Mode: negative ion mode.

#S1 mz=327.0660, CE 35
199.0261 7
198.0225 100 C8H8NO3S-
128.0348 4 C5H6NO3-
Best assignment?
Ion C13H15N2O6S-, likely [M-H]- of C13H16N2O6S; structure open. Likely class: Carboxylic acids and derivatives.

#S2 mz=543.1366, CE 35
525.1250 7 C23H25O14-
463.6998 7
462.7071 5
369.0825 6 C16H17O10-
368.1067 11
367.1031 100 C17H19O9-
366.9062 14
365.0491 4
363.0045 5
341.9642 8
341.0852 4
298.0000 9
193.0504 7 C10H9O4-
191.0558 29 C7H11O6-
What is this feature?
Ion C23H27O15-, likely [M-H]- of C23H28O15; structure open.

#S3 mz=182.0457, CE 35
165.9961 2
164.0349 3
163.0608 5
159.0319 3
139.0587 4
138.9065 5
138.0557 100 C7H8NO2-
136.9832 6
121.0290 3
101.0240 6 C4H5O3-
100.0036 9 C3H2NO3-
81.0343 37 C5H5O-
71.0132 2
59.0132 3
Annotation?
Ion C8H8NO4-, likely [M-H]- of C8H9NO4; structure open. Likely class: Carboxylic acids and derivatives.

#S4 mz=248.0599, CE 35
180.9121 10
163.0262 4
162.0225 100 C5H8NO3S-
129.0381 4
128.0348 95 C5H6NO3-
119.0167 12 C4H7O2S-
84.0450 4 C4H6NO-
Which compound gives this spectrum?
Ion C9H14NO5S-, likely [M-H]- of C9H15NO5S; structure open. Likely class: Carboxylic acids and derivatives.
Chance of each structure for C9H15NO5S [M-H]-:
  0.23 CC(=O)NC(CSCC(C)C(=O)O)C(=O)O
  0.10 3-[(2R)-2-acetamido-2-carboxyethyl]sulfanylbutanoic acid, CC(=O)NC(CSC(C)CC(=O)O)C(=O)O
  0.05 CC(=O)NC(CSCCCC(=O)O)C(=O)O (in silico)
  0.62 not listed

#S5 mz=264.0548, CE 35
246.0438 9 C9H12NO5S-
220.0645 4 C8H14NO4S-
124.0069 100 C2H6NO3S-
What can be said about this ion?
Ion C9H14NO6S-, likely [M-H]- of C9H15NO6S; structure open. Likely class: Fatty Acyls.

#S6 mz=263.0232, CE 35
236.0238 8
234.0082 9
184.0692 8
183.0659 100 C9H11O4-
165.0552 2
153.0553 4
96.9597 5 HO4S-
Annotation?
Ion C9H11O7S-, likely [M-H]- of C9H12O7S; structure open. Likely class: Organic sulfuric acids and derivatives.
Chance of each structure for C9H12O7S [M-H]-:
  0.28 COc1cc(C(O)CO)ccc1OS(=O)(=O)O
  0.03 COc1cc(CCO)cc(OS(=O)(=O)O)c1O (in silico)
  0.69 not listed

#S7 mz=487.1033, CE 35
359.0630 2
358.0597 17 C14H16NO8S-
312.0734 8
311.0702 100 C13H15N2O5S-
183.0311 4
182.0275 72 C8H8NO2S-
Best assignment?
Ion C19H23N2O11S-, likely [M-H]- of C19H24N2O11S; structure open. Likely class: Carboxylic acids and derivatives.

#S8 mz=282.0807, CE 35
218.0818 3
174.0920 3
165.0419 4
164.0382 100 C5H10NO3S-
What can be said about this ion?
Ion C13H16NO4S-, likely [M-H]- of C13H17NO4S; structure open.
Chance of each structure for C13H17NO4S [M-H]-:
  0.22 4-methylsulfinyl-2-[(2-phenylacetyl)amino]butanoic acid, CS(=O)CCC(NC(=O)Cc1ccccc1)C(=O)O (in silico)
  0.78 not listed

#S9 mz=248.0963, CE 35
221.9856 3
203.9750 3
169.0502 3
120.0565 4
119.0532 100 C5H11OS-
Annotation?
Ion C10H18NO4S-, likely [M-H]- of C10H19NO4S; structure open. Likely class: Carboxylic acids and derivatives.
Chance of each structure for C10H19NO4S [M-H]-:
  0.15 N-acetylfelinine*, CC(=O)NC(CSC(C)(C)CCO)C(=O)O
  0.03 2-acetamido-3-(5-hydroxypentylsulfanyl)propanoic acid, CC(=O)NC(CSCCCCCO)C(=O)O (in silico)
  0.82 not listed

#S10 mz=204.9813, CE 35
176.8975 5
162.0556 3
161.8496 4
160.0400 4
126.0274 4
125.8727 2
125.0241 100 C6H5O3-
123.0448 3
123.0084 42
80.9649 2
79.9571 5
Best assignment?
Ion C6H5O6S-, likely [M-H]- of C6H6O6S; structure open. Likely class: Organic sulfuric acids and derivatives.
Chance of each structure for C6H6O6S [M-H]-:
  0.06 Pyrogallol-2-O-sulfate, O=S(=O)(O)Oc1c(O)cccc1O
  0.06 4-hydroxycatechol sulfate, O=S(=O)(O)Oc1cc(O)ccc1O
  0.04 Pyrogallol-1-O-sulphate, O=S(=O)(O)Oc1cccc(O)c1O
  0.04 (3,4-dihydroxyphenyl) hydrogen sulfate, O=S(=O)(O)Oc1ccc(O)c(O)c1 (in silico)
  0.80 not listed

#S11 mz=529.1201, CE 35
511.1084 49 C22H23O14-
484.0875 14
483.0841 95
482.9706 17
467.9812 14
409.9157 17
408.7416 14
367.1030 17 C17H19O9-
355.0663 24 C15H15O10-
353.0871 100 C16H17O9-
335.0770 21 C16H15O8-
191.0559 15 C7H11O6-
179.0346 14 C9H7O4-
173.0450 14 C7H9O5-
Identity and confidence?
Ion C22H25O15-, likely [M-H]- of C22H26O15; structure open.

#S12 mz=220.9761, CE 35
157.0139 19 C6H5O5-
148.9544 7 C3HO5S-
142.0223 4
141.0189 100 C6H5O4-
140.0067 4
139.0033 83
123.0084 3
113.0240 5 C5H5O3-
111.0084 8 C5H3O3-
85.0291 2
80.9648 3
What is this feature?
Ion C6H5O7S-, likely [M-H]- of C6H6O7S; structure open. Likely class: Organic sulfuric acids and derivatives.
Chance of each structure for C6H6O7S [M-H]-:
  0.06 O=S(=O)(O)Oc1cc(O)c(O)c(O)c1 (in silico)
  0.06 O=S(=O)(O)Oc1ccc(O)c(O)c1O (in silico)
  0.88 not listed

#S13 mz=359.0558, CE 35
343.0316 12
342.0284 100 C13H12NO8S-
291.8832 2
280.1017 10
279.0982 84 C13H15N2O5-
261.0876 2
145.0613 6 C5H9N2O3-
Identity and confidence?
Ion C13H15N2O8S-, likely [M-H]- of C13H16N2O8S; structure open. Likely class: Carboxylic acids and derivatives.
Chance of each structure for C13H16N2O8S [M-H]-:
  0.07 NC(=O)CCC(NC(=O)Cc1ccc(OS(=O)(=O)O)cc1)C(=O)O (in silico)
  0.06 NC(=O)CCC(NC(=O)Cc1cccc(OS(=O)(=O)O)c1)C(=O)O (in silico)
  0.87 not listed

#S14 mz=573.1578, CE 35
531.2238 2
378.1043 4
353.0703 8
352.0668 79 C15H14NO9-
309.0804 9
308.0770 100 C14H14NO7-
262.0926 3
195.0486 6
194.0452 98 C9H8NO4-
What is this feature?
Ion C23H29N2O15-, likely [M-H]- of C23H30N2O15; structure open.

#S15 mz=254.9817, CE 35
228.9803 3
216.0275 2
210.9695 3
176.0713 4
176.0349 2
175.0244 100 C6H7O6-
174.0556 3
173.0088 13 C6H5O6-
129.0190 2
112.9877 3
111.0084 4
99.0084 12 C4H3O3-
96.9598 6 HO4S-
What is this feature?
Ion C6H7O9S-, likely [M-H]- of C6H8O9S; structure open.
Chance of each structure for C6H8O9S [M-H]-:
  0.26 ascorbic acid 2-sulfate, O=C1OC(C(O)CO)C(O)=C1OS(=O)(=O)O
  0.08 Ascorbic acid 3-sulfate, O=C1OC(C(O)CO)C(OS(=O)(=O)O)=C1O
  0.66 not listed

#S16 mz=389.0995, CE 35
327.8235 2
247.9648 9
247.8386 29
195.0489 8
194.0455 100 C9H8NO4-
172.9910 15
150.0557 6 C8H8NO2-
Which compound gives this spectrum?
The ion is C18H17N2O8-.

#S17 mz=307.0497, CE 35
292.0258 2
228.0956 9
227.0922 100 C11H15O5-
96.9596 2
What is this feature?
Ion C11H15O8S-, likely [M-H]- of C11H16O8S; structure open. Likely class: Organic sulfuric acids and derivatives.
Chance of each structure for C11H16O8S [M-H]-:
  0.20 COc1cc(CC(O)CO)cc(OC)c1OS(=O)(=O)O (in silico)
  0.80 not listed

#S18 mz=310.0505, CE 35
250.0716 2
199.0261 6
198.0225 100 C8H8NO3S-
134.0607 3
Which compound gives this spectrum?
Ion C12H12N3O5S-, likely [M-H]- of C12H13N3O5S; structure open. Likely class: Benzene and substituted derivatives.
Chance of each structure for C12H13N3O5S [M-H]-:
  0.49 N4-acetyl-5-hydroxysulfamethoxazole*, CC(=O)Nc1ccc(S(=O)(=O)Nc2cc(CO)on2)cc1
  0.19 N-[4-(3,5-dioxopiperazin-1-yl)sulfonylphenyl]acetamide, CC(=O)Nc1ccc(S(=O)(=O)N2CC(=O)NC(=O)C2)cc1
  0.03 COc1cc(NS(=O)(=O)c2ccc(NC(C)=O)cc2)no1 (in silico)
  0.29 not listed

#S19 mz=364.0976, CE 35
331.1126 13
330.1092 100 C16H16N3O5-
320.9212 7
302.0121 2
290.0793 3
287.1229 11
286.1194 67 C15H16N3O3-
250.0372 6
249.0337 68 C11H9N2O3S-
243.1136 3
192.0775 8 C9H10N3O2-
Which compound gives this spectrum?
Ion C16H18N3O5S-, likely [M-H]- of C16H19N3O5S; structure open.
Chance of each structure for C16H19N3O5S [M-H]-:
  0.15 amoxicillin diketopiperazine, CC1(C)SC(C2NC(=O)C(c3ccc(O)cc3)NC2=O)NC1C(=O)O
  0.12 Amoxicillin, CC1(C)SC2C(NC(=O)C(N)c3ccc(O)cc3)C(=O)N2C1C(=O)O
  0.73 not listed

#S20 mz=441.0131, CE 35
396.0103 12
395.0066 100 C12H18Cl3O8-
350.8891 3
304.9135 2
Identity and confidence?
The ion is C13H20Cl3O10-. Likely class: Organooxygen compounds.

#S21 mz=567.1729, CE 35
546.9391 4
446.9945 4
392.0596 12 C14H16O13-•
392.0069 4
390.9121 5
372.0699 4
350.0876 5
342.8761 12
284.0855 9
283.0820 100 C13H15O7-
282.9336 11
260.8731 20
238.9439 5
216.0275 8
Which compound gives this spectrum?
The ion is C26H31O14-.

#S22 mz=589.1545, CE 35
522.0982 2
481.0955 3
470.0369 4
413.1212 2
305.0637 2
284.0852 9
283.0819 100 C13H15O7-
What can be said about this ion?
The ion is C26H30NaO14-. This ion alone may not settle the call.

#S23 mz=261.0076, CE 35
217.8602 2
201.9892 5
200.9858 89 C7H5O5S-
200.0100 8
199.0065 100 C8H7O4S-
192.0662 4
181.0501 8 C9H9O4-
173.8707 4
121.0289 2
Which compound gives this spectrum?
The ion is C9H9O7S-.

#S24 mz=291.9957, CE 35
276.9718 14 C8H7NO6S2-•
229.0047 12 C8H7NO5S-•
213.0418 7
212.0383 100 C9H10NO3S-
182.0277 7 C8H8NO2S-
96.9597 7 HO4S-
Annotation?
Ion C9H10NO6S2-, likely [M-H]- of C9H11NO6S2; structure open.

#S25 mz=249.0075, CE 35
234.9870 7
233.9837 100 C7H6O7S-•
219.9460 4
206.0819 9
191.9511 3
190.0507 7
180.9123 2
169.0502 12 C8H9O4-
154.0267 3
146.0243 10
100.0036 4
80.9648 10 HO3S-
79.9569 18
What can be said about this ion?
Ion C8H9O7S-, likely [M-H]- of C8H10O7S; structure open.

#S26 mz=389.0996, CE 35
370.0759 4
344.0964 3
314.0566 3
313.0545 7
300.1068 2
195.0488 8
194.0453 100 C9H8NO4-
150.0556 6 C8H8NO2-
Which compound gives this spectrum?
The ion is C18H17N2O8-.

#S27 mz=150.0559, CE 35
121.0236 3
120.9450 2
93.0339 100 C6H5O-
Which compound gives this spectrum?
Ion C8H8NO2-, likely [M-H]- of C8H9NO2; structure open.
Chance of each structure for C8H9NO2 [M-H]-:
  0.46 2-hydroxy-N-methylbenzamide, CNC(=O)c1ccccc1O
  0.54 not listed

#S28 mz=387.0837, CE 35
370.0756 5
369.0724 38 C18H13N2O7-
344.0965 3
343.0929 23 C17H15N2O6-
342.0836 2
330.0615 5 C16H12NO7-
325.0825 9 C17H13N2O5-
313.0544 12
312.0509 100 C16H10NO6-
300.1067 3
299.1033 22 C16H15N2O4-
286.0717 8 C15H12NO5-
281.0928 3
268.0612 14 C15H10NO4-
Identity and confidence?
Ion C18H15N2O8-, likely [M-H]- of C18H16N2O8; structure open.

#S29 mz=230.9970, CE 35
187.9415 3
187.0067 5 C7H7O4S-
152.0427 6
151.0397 100 C8H7O3-
150.0557 4
110.9754 23 CH3O4S-
Identity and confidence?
Ion C8H7O6S-, likely [M-H]- of C8H8O6S; structure open.

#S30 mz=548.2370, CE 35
531.2280 7
531.1513 3
530.2254 32 C25H32N5O8-
519.2283 20
518.2250 100 C24H32N5O8-
503.0166 15
502.8268 3
406.7423 7
372.0150 3
352.8227 4
331.9514 2
325.9036 3
240.1350 11 C11H18N3O3-
222.1239 4
What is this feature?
Ion C25H34N5O9-, likely [M-H]- of C25H35N5O9; structure open. Likely class: Polypeptides.

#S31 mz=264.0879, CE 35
247.0806 13
246.0769 100 C13H12NO4-
183.0295 3
164.0712 14 C9H10NO2-
145.0613 4
Which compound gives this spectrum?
Ion C13H14NO5-, likely [M-H]- of C13H15NO5; structure open.
Chance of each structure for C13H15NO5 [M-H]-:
  0.16 N-succinyl-phenylalanine, O=C(O)CCC(=O)NC(Cc1ccccc1)C(=O)O
  0.84 not listed

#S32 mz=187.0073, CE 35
125.0946 3
108.0514 6
80.9645 100 HO3S-
Which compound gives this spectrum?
Ion C7H7O4S-, likely [M-H]- of C7H8O4S; structure open.

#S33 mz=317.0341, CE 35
248.9606 3
244.9208 3
238.0802 6
237.0764 100 C12H13O5-
193.0866 9 C11H13O3-
172.9909 3
Annotation?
Ion C12H13O8S-, likely [M-H]- of C12H14O8S; structure open.
